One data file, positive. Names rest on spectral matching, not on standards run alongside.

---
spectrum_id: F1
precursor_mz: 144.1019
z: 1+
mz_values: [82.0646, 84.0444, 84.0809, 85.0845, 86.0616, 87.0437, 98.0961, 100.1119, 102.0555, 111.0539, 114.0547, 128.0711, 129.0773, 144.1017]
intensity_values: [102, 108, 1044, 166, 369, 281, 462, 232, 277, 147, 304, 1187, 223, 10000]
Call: The ion is C7H14NO2+. (p = 1.00). Elutes at 0.6 min.
Peak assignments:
m/z 82.0646 C5H8N+ loss of C2H6O2
m/z 84.0444 C4H6NO+ loss of C3H8O
m/z 84.0809 C5H10N+ loss of C2H4O2
m/z 87.0437 C4H7O2+ loss of C3H7N
m/z 98.0961 C6H12N+ loss of CH2O2
m/z 100.1119 C6H14N+ loss of CO2
m/z 102.0555 C4H8NO2+ loss of C3H6
m/z 114.0547 C5H8NO2+ loss of C2H6
m/z 128.0711 C6H10NO2+ loss of CH4
m/z 144.1017 C7H14NO2+ precursor

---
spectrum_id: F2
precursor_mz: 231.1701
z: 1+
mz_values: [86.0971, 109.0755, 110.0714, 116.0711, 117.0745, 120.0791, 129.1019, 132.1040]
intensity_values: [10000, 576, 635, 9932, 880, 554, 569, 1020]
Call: C11H23N2O3+; most likely C11H22N2O3 as [M+H]+. No structure assigned. Likely class: Carboxylic acids and derivatives. (p = 0.96). Elutes at 3.2 min.
Peak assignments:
m/z 86.0971 C5H12N+
m/z 109.0755 C6H9N2+
m/z 116.0711 C5H10NO2+
m/z 129.1019 C6H13N2O+

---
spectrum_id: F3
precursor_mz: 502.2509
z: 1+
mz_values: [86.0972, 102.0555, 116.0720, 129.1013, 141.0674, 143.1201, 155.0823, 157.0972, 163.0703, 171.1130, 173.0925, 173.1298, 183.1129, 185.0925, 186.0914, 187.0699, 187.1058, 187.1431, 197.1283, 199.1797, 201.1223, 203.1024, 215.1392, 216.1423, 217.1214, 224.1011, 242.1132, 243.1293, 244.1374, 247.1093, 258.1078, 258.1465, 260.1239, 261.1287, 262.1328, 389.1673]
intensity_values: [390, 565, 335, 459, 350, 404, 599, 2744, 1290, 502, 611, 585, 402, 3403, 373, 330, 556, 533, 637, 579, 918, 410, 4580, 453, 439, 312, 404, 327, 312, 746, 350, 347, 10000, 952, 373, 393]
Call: C21H36N5O9+; most likely C21H35N5O9 as [M+H]+. No structure assigned. (p = 0.96). Elutes at 3.2 min.
Peak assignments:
m/z 102.0555 C4H8NO2+
m/z 155.0823 C7H11N2O2+
m/z 157.0972 C7H13N2O2+
m/z 171.1130 C8H15N2O2+
m/z 173.0925 C7H13N2O3+
m/z 183.1129 C9H15N2O2+
m/z 185.0925 C8H13N2O3+
m/z 197.1283 C10H17N2O2+
m/z 203.1024 C8H15N2O4+
m/z 215.1392 C10H19N2O3+
m/z 242.1132 C10H16N3O4+
m/z 260.1239 C10H18N3O5+
Candidates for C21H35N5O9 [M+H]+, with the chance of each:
CCC(C)C(NC(=O)C(N)CCC(=O)O)C(=O)N1CCCC1C(=O)NC(CO)C(=O)NCC(=O)O (in silico) (0.11)
CC(C)CC(NC(=O)C(N)CCC(=O)O)C(=O)N1CCCC1C(=O)NC(CO)C(=O)NCC(=O)O (in silico) (0.10)
other (0.79)

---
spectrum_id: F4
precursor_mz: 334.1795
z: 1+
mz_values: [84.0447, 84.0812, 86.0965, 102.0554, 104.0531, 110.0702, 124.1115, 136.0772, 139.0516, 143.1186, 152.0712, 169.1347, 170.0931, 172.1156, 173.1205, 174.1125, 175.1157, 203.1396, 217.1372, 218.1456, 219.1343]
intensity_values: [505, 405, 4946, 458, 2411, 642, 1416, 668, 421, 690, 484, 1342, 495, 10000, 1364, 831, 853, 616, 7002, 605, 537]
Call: C14H28N3O4S+; most likely C14H27N3O4S as [M+H]+. No structure assigned. (p = 0.97). Elutes at 3.3 min.
Peak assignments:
m/z 84.0447 C4H6NO+
m/z 84.0812 C5H10N+
m/z 86.0965 C5H12N+
m/z 102.0554 C4H8NO2+
m/z 104.0531 C4H10NS+
m/z 124.1115 C8H14N+
m/z 143.1186 C7H15N2O+
m/z 152.0712 C8H10NO2+
m/z 170.0931 C7H12N3O2+
m/z 172.1156 C9H18NS+
m/z 174.1125 C8H16NO3+
m/z 175.1157 C9H19OS+
m/z 203.1396 C9H19N2O3+
m/z 217.1372 C10H21N2OS+
m/z 219.1343 C9H19N2O4+
Candidates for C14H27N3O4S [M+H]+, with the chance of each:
Met-Leu-Ala, CSCCC(N)C(=O)NC(CC(C)C)C(=O)NC(C)C(=O)O (0.08)
Met-Ile-Ala, CCC(C)C(NC(=O)C(N)CCSC)C(=O)NC(C)C(=O)O (0.05)
other (0.87)

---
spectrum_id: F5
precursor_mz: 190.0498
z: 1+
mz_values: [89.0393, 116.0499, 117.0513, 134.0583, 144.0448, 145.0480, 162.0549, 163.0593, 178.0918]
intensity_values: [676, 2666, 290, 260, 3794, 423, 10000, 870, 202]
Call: [M+H]+, C10H7NO3, O=C(O)c1cc(=O)c2ccccc2[nH]1, Kynurenic acid [level 2] Alternative with the same formula: 1-oxo-1,2-dihydroisoquinoline-3-carboxylic acid (O=C(O)c1cc2ccccc2c(=O)[nH]1). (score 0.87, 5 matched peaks). Elutes at 3.4 min.
Peak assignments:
m/z 89.0393 C7H5+
m/z 116.0499 C8H6N+ loss of C2H2O3
m/z 144.0448 C9H6NO+ loss of CH2O2
m/z 162.0549 C9H8NO2+ loss of CO

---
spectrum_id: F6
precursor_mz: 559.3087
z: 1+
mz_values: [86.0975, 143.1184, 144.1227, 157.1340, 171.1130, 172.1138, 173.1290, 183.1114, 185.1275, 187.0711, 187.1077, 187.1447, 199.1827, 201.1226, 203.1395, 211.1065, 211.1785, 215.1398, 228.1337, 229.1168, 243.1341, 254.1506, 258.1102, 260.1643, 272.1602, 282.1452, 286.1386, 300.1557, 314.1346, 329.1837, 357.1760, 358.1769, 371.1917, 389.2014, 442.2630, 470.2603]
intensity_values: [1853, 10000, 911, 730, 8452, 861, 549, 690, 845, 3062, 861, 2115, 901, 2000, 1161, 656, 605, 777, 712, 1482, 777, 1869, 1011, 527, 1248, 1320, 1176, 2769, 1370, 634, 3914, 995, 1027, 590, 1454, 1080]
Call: C24H43N6O9+; most likely C24H42N6O9 as [M+H]+. No structure assigned. (p = 0.90). Elutes at 3.5 min.
Peak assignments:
m/z 86.0975 C5H12N+
m/z 143.1184 C7H15N2O+
m/z 157.1340 C8H17N2O+
m/z 171.1130 C8H15N2O2+
m/z 173.1290 C8H17N2O2+
m/z 187.0711 C7H11N2O4+
m/z 187.1077 C8H15N2O3+
m/z 187.1447 C9H19N2O2+
m/z 203.1395 C9H19N2O3+
m/z 215.1398 C10H19N2O3+
m/z 228.1337 C10H18N3O3+
m/z 229.1168 C8H15N5O3+•
m/z 243.1341 C11H19N2O4+
m/z 254.1506 C12H20N3O3+
m/z 258.1102 C12H18O6+•
m/z 260.1643 C16H22NO2+
m/z 272.1602 C12H22N3O4+
m/z 282.1452 C13H20N3O4+
m/z 286.1386 C10H18N6O4+•
m/z 300.1557 C13H22N3O5+
m/z 314.1346 C13H20N3O6+
m/z 357.1760 C15H25N4O6+
m/z 371.1917 C16H27N4O6+
m/z 470.2603 C21H36N5O7+ loss of C3H7NO2

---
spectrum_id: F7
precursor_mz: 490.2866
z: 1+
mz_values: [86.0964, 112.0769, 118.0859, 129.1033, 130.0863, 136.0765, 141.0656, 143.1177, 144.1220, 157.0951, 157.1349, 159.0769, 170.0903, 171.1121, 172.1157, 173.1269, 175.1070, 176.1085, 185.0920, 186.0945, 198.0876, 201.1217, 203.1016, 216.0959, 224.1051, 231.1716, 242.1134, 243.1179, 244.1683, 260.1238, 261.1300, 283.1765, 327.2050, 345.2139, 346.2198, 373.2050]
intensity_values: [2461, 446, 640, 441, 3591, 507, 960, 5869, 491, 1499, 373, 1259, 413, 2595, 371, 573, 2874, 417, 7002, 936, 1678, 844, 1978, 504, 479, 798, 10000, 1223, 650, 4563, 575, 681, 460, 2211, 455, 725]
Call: C21H40N5O8+; most likely C21H39N5O8 as [M+H]+. No structure assigned. (p = 0.95). Elutes at 3.6 min.
Peak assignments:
m/z 86.0964 C5H12N+
m/z 118.0859 C5H12NO2+
m/z 129.1033 C6H13N2O+
m/z 130.0863 C6H12NO2+
m/z 136.0765 C8H10NO+
m/z 141.0656 C6H9N2O2+
m/z 143.1177 C7H15N2O+
m/z 159.0769 C6H11N2O3+
m/z 171.1121 C8H15N2O2+
m/z 175.1070 C7H15N2O3+
m/z 185.0920 C8H13N2O3+
m/z 198.0876 C8H12N3O3+
m/z 231.1716 C11H23N2O3+
m/z 242.1134 C10H16N3O4+
m/z 260.1238 C10H18N3O5+
m/z 345.2139 C15H29N4O5+

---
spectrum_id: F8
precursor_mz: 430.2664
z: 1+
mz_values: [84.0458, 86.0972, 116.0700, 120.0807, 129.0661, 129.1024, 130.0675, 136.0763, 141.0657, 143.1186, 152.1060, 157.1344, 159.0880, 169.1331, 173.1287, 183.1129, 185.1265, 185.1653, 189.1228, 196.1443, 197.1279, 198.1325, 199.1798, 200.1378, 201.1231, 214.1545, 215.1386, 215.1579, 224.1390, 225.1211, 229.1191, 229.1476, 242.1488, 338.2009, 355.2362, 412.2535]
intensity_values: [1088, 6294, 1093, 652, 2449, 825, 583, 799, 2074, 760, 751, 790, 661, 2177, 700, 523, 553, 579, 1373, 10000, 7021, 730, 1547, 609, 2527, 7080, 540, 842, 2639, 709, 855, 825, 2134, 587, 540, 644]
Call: C19H36N5O6+; most likely C19H35N5O6 as [M+H]+. No structure assigned. (p = 0.97). Elutes at 3.7 min.
Peak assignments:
m/z 86.0972 C5H12N+
m/z 116.0700 C5H10NO2+
m/z 120.0807 C8H10N+
m/z 129.0661 C5H9N2O2+
m/z 129.1024 C6H13N2O+
m/z 136.0763 C8H10NO+
m/z 141.0657 C6H9N2O2+
m/z 143.1186 C7H15N2O+
m/z 157.1344 C8H17N2O+
m/z 159.0880 C5H11N4O2+
m/z 169.1331 C9H17N2O+
m/z 173.1287 C8H17N2O2+
m/z 183.1129 C9H15N2O2+
m/z 185.1653 C10H21N2O+
m/z 189.1228 C8H17N2O3+
m/z 196.1443 C10H18N3O+
m/z 197.1279 C10H17N2O2+
m/z 201.1231 C9H17N2O3+
m/z 214.1545 C10H20N3O2+
m/z 215.1386 C10H19N2O3+
m/z 224.1390 C11H18N3O2+
m/z 229.1191 C10H17N2O4+
Candidates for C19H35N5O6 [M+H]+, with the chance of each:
CC(C)CC(NC(=O)C(N)CCC(N)=O)C(=O)NC(CC(C)C)C(=O)NCC(=O)O (0.15)
other (0.85)

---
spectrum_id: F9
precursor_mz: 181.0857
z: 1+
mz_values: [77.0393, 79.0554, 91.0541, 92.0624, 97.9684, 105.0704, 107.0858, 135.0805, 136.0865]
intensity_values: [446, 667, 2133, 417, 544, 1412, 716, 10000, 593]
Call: C10H13O3+; most likely C10H12O3 as [M+H]+. No structure assigned. (p = 0.98). Elutes at 3.8 min.
Peak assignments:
m/z 77.0393 C6H5+
m/z 91.0541 C7H7+ loss of C3H6O3
m/z 105.0704 C8H9+ loss of C2H4O3
m/z 107.0858 C8H11+ loss of C2H2O3
m/z 135.0805 C9H11O+ loss of CH2O2

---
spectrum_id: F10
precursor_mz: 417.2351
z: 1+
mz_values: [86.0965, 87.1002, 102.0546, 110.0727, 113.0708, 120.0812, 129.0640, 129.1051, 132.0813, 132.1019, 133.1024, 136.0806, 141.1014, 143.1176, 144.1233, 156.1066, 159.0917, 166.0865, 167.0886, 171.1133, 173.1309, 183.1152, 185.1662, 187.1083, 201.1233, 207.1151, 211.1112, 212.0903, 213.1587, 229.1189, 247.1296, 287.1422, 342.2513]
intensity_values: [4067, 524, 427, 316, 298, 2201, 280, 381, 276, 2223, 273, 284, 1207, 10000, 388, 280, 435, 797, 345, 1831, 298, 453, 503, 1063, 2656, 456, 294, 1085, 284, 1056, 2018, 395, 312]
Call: C18H33N4O7+; most likely C18H32N4O7 as [M+H]+. No structure assigned. (p = 0.96). Elutes at 3.9 min.
Peak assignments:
m/z 86.0965 C5H12N+
m/z 102.0546 C4H8NO2+
m/z 120.0812 C8H10N+
m/z 132.1019 C6H14NO2+
m/z 143.1176 C7H15N2O+
m/z 159.0917 C10H11N2+
m/z 166.0865 C9H12NO2+
m/z 171.1133 C8H15N2O2+
m/z 187.1083 C8H15N2O3+
m/z 201.1233 C9H17N2O3+
m/z 212.0903 C8H12N4O3+•
m/z 229.1189 C10H17N2O4+
m/z 247.1296 C10H19N2O5+

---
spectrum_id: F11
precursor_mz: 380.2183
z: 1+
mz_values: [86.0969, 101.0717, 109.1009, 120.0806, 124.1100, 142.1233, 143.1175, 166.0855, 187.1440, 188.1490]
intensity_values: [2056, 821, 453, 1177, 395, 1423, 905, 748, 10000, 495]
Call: C19H30N3O5+; most likely C19H29N3O5 as [M+H]+. No structure assigned. Likely class: Polypeptides. (p = 0.98). Elutes at 4.0 min.
Peak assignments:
m/z 86.0969 C5H12N+
m/z 101.0717 C4H9N2O+
m/z 109.1009 C8H13+
m/z 120.0806 C8H10N+
m/z 142.1233 C8H16NO+
m/z 143.1175 C7H15N2O+
m/z 166.0855 C9H12NO2+
m/z 187.1440 C9H19N2O2+
Candidates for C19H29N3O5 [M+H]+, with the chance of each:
Thr-Ile-Phe, CCC(C)C(NC(=O)C(N)C(C)O)C(=O)NC(Cc1ccccc1)C(=O)O (0.44)
Thr-Leu-Phe, CC(C)CC(NC(=O)C(N)C(C)O)C(=O)NC(Cc1ccccc1)C(=O)O (0.07)
other (0.49)

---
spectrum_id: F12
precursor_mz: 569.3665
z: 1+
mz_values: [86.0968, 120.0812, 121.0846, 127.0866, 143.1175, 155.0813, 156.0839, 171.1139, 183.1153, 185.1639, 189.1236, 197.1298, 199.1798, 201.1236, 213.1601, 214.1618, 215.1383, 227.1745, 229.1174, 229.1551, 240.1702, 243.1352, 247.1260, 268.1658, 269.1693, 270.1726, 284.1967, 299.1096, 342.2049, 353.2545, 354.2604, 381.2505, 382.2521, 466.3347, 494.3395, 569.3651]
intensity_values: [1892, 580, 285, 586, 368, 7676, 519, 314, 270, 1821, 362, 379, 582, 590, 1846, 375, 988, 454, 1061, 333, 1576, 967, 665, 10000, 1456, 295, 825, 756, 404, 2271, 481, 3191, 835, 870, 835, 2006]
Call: C27H49N6O7+; most likely C27H48N6O7 as [M+H]+. No structure assigned. (p = 0.95). Elutes at 4.3 min.
Peak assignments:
m/z 86.0968 C5H12N+
m/z 120.0812 C8H10N+
m/z 127.0866 C6H11N2O+
m/z 155.0813 C7H11N2O2+
m/z 201.1236 C9H17N2O3+
m/z 213.1601 C11H21N2O2+
m/z 229.1174 C8H15N5O3+•
m/z 240.1702 C12H22N3O2+
m/z 243.1352 C12H15N6+
m/z 268.1658 C13H22N3O3+
m/z 284.1967 C14H26N3O3+
m/z 299.1096 C10H15N6O5+
m/z 381.2505 C19H33N4O4+
m/z 569.3651 C27H49N6O7+ precursor

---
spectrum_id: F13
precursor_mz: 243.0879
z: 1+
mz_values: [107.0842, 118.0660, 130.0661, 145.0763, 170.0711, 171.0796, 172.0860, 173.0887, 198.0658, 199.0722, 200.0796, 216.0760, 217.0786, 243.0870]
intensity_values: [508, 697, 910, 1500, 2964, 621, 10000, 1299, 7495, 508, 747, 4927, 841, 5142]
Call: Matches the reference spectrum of lumichrome. Formula C12H10N4O2, ion [M+H]+, structure Cc1cc2nc3[nH]c(=O)[nH]c(=O)c3nc2cc1C. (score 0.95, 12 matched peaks). Elutes at 4.4 min.
Peak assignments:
m/z 118.0660 C8H8N+
m/z 130.0661 C9H8N+
m/z 145.0763 C9H9N2+ loss of C3H2N2O2
m/z 170.0711 C10H8N3+ loss of C2H3NO2
m/z 198.0658 C11H8N3O+ loss of CH3NO
m/z 216.0760 C11H10N3O2+ loss of HCN
m/z 243.0870 C12H11N4O2+ precursor

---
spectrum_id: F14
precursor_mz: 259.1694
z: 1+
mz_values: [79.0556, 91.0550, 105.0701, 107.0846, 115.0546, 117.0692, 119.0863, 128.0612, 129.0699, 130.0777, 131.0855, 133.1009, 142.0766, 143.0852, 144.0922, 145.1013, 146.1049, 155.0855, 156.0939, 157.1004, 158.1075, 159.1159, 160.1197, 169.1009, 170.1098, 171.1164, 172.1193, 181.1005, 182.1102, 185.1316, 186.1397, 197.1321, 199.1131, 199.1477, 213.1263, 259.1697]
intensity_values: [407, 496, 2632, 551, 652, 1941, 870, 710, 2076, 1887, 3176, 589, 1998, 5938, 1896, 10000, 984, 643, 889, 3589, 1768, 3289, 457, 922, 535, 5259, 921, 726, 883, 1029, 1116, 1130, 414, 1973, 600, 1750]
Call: The ion is C17H23O2+. (p = 1.00). Elutes at 5.0 min.
Peak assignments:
m/z 91.0550 C7H7+
m/z 105.0701 C8H9+
m/z 115.0546 C9H7+
m/z 117.0692 C9H9+
m/z 119.0863 C9H11+
m/z 129.0699 C10H9+
m/z 130.0777 C10H10+•
m/z 131.0855 C10H11+
m/z 133.1009 C10H13+
m/z 143.0852 C11H11+
m/z 145.1013 C11H13+
m/z 155.0855 C12H11+
m/z 157.1004 C12H13+
m/z 169.1009 C13H13+ loss of C4H10O2
m/z 171.1164 C13H15+ loss of C4H8O2
m/z 181.1005 C14H13+ loss of C3H10O2
m/z 186.1397 C14H18+•
m/z 197.1321 C15H17+ loss of C2H6O2
m/z 199.1477 C15H19+ loss of C2H4O2
m/z 259.1697 C17H23O2+ precursor

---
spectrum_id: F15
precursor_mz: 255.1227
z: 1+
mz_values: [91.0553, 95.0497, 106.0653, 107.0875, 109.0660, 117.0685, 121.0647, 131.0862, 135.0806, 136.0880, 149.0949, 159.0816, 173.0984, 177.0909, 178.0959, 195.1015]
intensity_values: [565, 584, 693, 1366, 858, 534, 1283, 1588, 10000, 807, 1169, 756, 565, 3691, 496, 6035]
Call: C13H19O5+; most likely C13H18O5 as [M+H]+. No structure assigned. (p = 0.91). Elutes at 5.1 min.
Peak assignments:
m/z 91.0553 C7H7+
m/z 95.0497 C6H7O+
m/z 121.0647 C8H9O+
m/z 131.0862 C10H11+
m/z 135.0806 C9H11O+
m/z 159.0816 C11H11O+ loss of C2H8O4
m/z 177.0909 C11H13O2+ loss of C2H6O3
m/z 195.1015 C11H15O3+ loss of C2H4O2
Candidates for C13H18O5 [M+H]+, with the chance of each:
3,4-dimethyl-5-carboxyethyl-2-furanbutanoic acid, Cc1c(CCCC(=O)O)oc(CCC(=O)O)c1C (0.26)
4-methyl-5-carboxyethyl-2-furanpentanoic acid, Cc1cc(CCCCC(=O)O)oc1CCC(=O)O (0.11)
CC1CCC2CC(=O)OC3OC4CCC1C23OO4 (0.09)
CC12CCC3CCCC4CC(=O)OC(O1)C34OO2 (0.05)
CC12OCCC3(CCCC4CC(=O)OCC43O1)O2 (0.04)
other (0.45)

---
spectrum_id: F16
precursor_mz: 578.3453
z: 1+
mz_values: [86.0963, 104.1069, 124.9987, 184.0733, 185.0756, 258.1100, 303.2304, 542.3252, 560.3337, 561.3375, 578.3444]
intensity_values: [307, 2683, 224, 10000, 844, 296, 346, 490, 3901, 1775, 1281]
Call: C28H53NO9P+; most likely C28H52NO9P as [M+H]+. No structure assigned. (p = 0.99). Elutes at 5.2 min.
Peak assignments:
m/z 104.1069 C5H14NO+
m/z 184.0733 C5H15NO4P+
m/z 542.3252 C28H49NO7P+ loss of 2 H2O
m/z 560.3337 C28H51NO8P+ loss of H2O
m/z 578.3444 C28H53NO9P+ precursor

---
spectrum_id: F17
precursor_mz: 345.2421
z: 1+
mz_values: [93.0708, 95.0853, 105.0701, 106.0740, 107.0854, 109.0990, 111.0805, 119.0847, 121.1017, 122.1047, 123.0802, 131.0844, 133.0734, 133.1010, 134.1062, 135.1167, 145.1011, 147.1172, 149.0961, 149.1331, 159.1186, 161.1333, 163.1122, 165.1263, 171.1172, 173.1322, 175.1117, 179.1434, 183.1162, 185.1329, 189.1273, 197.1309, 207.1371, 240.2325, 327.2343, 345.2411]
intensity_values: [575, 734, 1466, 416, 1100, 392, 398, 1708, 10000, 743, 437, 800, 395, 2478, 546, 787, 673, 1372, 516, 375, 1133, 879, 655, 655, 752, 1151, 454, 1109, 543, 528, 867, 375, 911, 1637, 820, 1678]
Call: The ion is C22H33O3+. (p = 0.99). Elutes at 5.5 min.
Peak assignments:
m/z 93.0708 C7H9+
m/z 95.0853 C7H11+
m/z 105.0701 C8H9+
m/z 107.0854 C8H11+
m/z 119.0847 C9H11+
m/z 121.1017 C9H13+
m/z 123.0802 C8H11O+
m/z 133.1010 C10H13+
m/z 135.1167 C10H15+
m/z 145.1011 C11H13+
m/z 147.1172 C11H15+
m/z 149.0961 C10H13O+
m/z 161.1333 C12H17+
m/z 163.1122 C11H15O+
m/z 171.1172 C13H15+
m/z 173.1322 C13H17+
m/z 175.1117 C12H15O+
m/z 179.1434 C12H19O+
m/z 183.1162 C14H15+
m/z 185.1329 C14H17+
m/z 189.1273 C13H17O+
m/z 345.2411 C22H33O3+ precursor

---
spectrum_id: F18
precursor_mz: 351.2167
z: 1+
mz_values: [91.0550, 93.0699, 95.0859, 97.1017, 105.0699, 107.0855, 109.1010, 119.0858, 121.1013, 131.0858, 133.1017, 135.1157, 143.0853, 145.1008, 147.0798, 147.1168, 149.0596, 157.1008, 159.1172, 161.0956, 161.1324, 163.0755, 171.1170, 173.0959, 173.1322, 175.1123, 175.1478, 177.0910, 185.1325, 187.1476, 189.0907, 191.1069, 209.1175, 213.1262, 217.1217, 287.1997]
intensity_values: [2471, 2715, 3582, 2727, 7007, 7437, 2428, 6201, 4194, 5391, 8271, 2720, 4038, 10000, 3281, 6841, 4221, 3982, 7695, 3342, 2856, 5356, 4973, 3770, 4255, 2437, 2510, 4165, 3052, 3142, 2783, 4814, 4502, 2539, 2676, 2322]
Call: C20H31O5+; most likely C20H30O5 as [M+H]+. No structure assigned. (p = 0.91). Elutes at 5.6 min.
Peak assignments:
m/z 91.0550 C7H7+
m/z 93.0699 C7H9+
m/z 95.0859 C7H11+
m/z 97.1017 C7H13+
m/z 105.0699 C8H9+
m/z 107.0855 C8H11+
m/z 109.1010 C8H13+
m/z 119.0858 C9H11+
m/z 121.1013 C9H13+
m/z 131.0858 C10H11+
m/z 133.1017 C10H13+
m/z 143.0853 C11H11+
m/z 145.1008 C11H13+
m/z 147.0798 C10H11O+
m/z 147.1168 C11H15+
m/z 149.0596 C9H9O2+
m/z 157.1008 C12H13+
m/z 159.1172 C12H15+
m/z 161.0956 C11H13O+
m/z 161.1324 C12H17+
m/z 163.0755 C10H11O2+
m/z 171.1170 C13H15+
m/z 173.0959 C12H13O+
m/z 173.1322 C13H17+
m/z 175.1123 C12H15O+
m/z 175.1478 C13H19+
m/z 177.0910 C11H13O2+
m/z 185.1325 C14H17+
m/z 187.1476 C14H19+
m/z 189.0907 C12H13O2+
m/z 191.1069 C12H15O2+
m/z 209.1175 C12H17O3+
m/z 217.1217 C14H17O2+

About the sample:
Species: Kyphosus vaigiensis
MS platform: maXis
Preparation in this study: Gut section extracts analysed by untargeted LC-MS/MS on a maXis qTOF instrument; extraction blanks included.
Material: hindgut
Treatment: wild diet
Setting: wild-caught
Study: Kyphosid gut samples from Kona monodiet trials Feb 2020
